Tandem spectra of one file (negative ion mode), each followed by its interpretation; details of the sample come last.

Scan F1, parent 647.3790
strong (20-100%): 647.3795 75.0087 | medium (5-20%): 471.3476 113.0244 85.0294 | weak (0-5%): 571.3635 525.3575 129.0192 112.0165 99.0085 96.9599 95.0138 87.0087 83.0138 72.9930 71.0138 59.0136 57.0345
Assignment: Neutral formula C36H56O10 ([M-H]-); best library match Olean-12-en-28-oic acid, 3-(beta-D-glucopyranuronosyloxy)-23-hydroxy-, (3beta,5xi,9xi,18xi)-, SMILES O1C(OC2CCC3(C)C(CCC4(C)C3CC=C3C5CC(C)(C)CCC5(C(=O)O)CCC34C)C2(C)CO)C(O)C(O)C(O)C1C(=O)O. A positional isomer or stereoisomer could give the same spectrum. Class: Lipids and lipid-like molecules > Prenol lipids. CE 27.5.
Annotated peaks: 647.3795 = C36H55O10- (precursor); 571.3635 = C34H51O7- (loss of C2H4O3); 471.3476 = C30H47O4- (loss of C6H8O6); 129.0192 = C5H5O4-; 113.0244 = C5H5O3-; 99.0085 = C4H3O3-; 95.0138 = C5H3O2-; 87.0087 = C3H3O3-; 85.0294 = C4H5O2-; 83.0138 = C4H3O2-; 75.0087 = C2H3O3-; 72.9930 = C2HO3-; 71.0138 = C3H3O2-; 59.0136 = C2H3O2-; 57.0345 = C3H5O-

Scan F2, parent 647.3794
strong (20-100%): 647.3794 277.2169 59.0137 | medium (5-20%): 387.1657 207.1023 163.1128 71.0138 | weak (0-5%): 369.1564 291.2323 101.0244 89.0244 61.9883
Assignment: Likely formula C36H56O10 ([M-H]-, ion C36H55O10-). CE 27.5.
Annotated peaks: 647.3794 = C36H55O10- (precursor); 387.1657 = C18H27O9-; 369.1564 = C18H25O8-; 277.2169 = C18H29O2-; 207.1023 = C12H15O3-; 163.1128 = C11H15O-; 101.0244 = C4H5O3-; 89.0244 = C3H5O3-; 71.0138 = C3H3O2-; 59.0137 = C2H3O2-

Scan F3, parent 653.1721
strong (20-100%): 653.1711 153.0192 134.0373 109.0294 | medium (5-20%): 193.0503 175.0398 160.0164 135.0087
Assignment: Likely formula C29H34O17 ([M-H]-, ion C29H33O17-). CE 27.5.
Annotated peaks: 653.1711 = C29H33O17- (precursor); 193.0503 = C10H9O4-; 175.0398 = C10H7O3-; 153.0192 = C7H5O4-; 134.0373 = C8H6O2-•; 109.0294 = C6H5O2-

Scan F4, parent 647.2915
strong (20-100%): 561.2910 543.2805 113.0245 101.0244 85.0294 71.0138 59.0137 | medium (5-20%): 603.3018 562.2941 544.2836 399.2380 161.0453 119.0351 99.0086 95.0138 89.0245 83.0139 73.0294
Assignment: Likely formula C30H48O15 ([M-H]-, ion C30H47O15-). CE 27.5.
Annotated peaks: 603.3018 = C29H47O13- (loss of CO2); 561.2910 = C27H45O12- (loss of C3H2O3); 543.2805 = C27H43O11- (loss of C3H4O4); 161.0453 = C6H9O5-; 119.0351 = C4H7O4-; 113.0245 = C5H5O3-; 101.0244 = C4H5O3-; 99.0086 = C4H3O3-; 95.0138 = C5H3O2-; 89.0245 = C3H5O3-; 85.0294 = C4H5O2-; 83.0139 = C4H3O2-; 73.0294 = C3H5O2-; 71.0138 = C3H3O2-; 59.0137 = C2H3O2-

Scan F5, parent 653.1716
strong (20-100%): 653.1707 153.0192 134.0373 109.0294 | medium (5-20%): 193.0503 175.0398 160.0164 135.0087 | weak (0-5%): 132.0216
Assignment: Likely formula C29H34O17 ([M-H]-, ion C29H33O17-). CE 27.5.
Annotated peaks: 653.1707 = C29H33O17- (precursor); 193.0503 = C10H9O4-; 175.0398 = C10H7O3-; 153.0192 = C7H5O4-; 134.0373 = C8H6O2-•; 109.0294 = C6H5O2-

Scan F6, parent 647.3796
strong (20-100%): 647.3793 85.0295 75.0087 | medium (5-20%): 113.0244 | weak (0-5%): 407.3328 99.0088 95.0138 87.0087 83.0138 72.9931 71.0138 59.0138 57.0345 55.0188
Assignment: [M-H]-, C36H56O10, O1C(OC2CCC3(C)C(CCC4(C)C3CC=C3C5CC(C)(C)CCC5(C(=O)O)CCC34C)C2(C)CO)C(O)C(O)C(O)C1C(=O)O, Olean-12-en-28-oic acid, 3-(beta-D-glucopyranuronosyloxy)-23-hydroxy-, (3beta,5xi,9xi,18xi)- [level 2] Stereochemistry is not determined. (Prenol lipids). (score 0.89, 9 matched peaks). CE 27.5.
Annotated peaks: 647.3793 = C36H55O10- (precursor); 113.0244 = C5H5O3-; 99.0088 = C4H3O3-; 87.0087 = C3H3O3-; 85.0295 = C4H5O2-; 75.0087 = C2H3O3-; 72.9931 = C2HO3-; 71.0138 = C3H3O2-; 59.0138 = C2H3O2-; 57.0345 = C3H5O-

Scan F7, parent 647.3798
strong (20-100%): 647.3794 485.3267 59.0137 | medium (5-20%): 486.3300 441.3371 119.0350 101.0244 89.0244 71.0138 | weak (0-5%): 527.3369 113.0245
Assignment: Likely formula C36H56O10 ([M-H]-, ion C36H55O10-). Class: Prenol lipids. CE 27.5.
Annotated peaks: 647.3794 = C36H55O10- (precursor); 485.3267 = C30H45O5- (loss of C6H10O5); 441.3371 = C29H45O3-; 119.0350 = C4H7O4-; 113.0245 = C5H5O3-; 101.0244 = C4H5O3-; 89.0244 = C3H5O3-; 71.0138 = C3H3O2-; 59.0137 = C2H3O2-

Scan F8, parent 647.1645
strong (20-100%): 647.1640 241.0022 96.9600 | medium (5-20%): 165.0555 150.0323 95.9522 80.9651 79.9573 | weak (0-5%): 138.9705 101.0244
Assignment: Likely formula C27H36O16S ([M-H]-, ion C27H35O16S-). CE 27.5.
Annotated peaks: 647.1640 = C27H35O16S- (precursor); 241.0022 = C6H9O8S-; 165.0555 = C9H9O3-; 138.9705 = C2H3O5S-; 101.0244 = C4H5O3-; 96.9600 = HO4S-; 80.9651 = HO3S-

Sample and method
Study organism: Bassia scoparia
Acquired on: Q Exactive
Project: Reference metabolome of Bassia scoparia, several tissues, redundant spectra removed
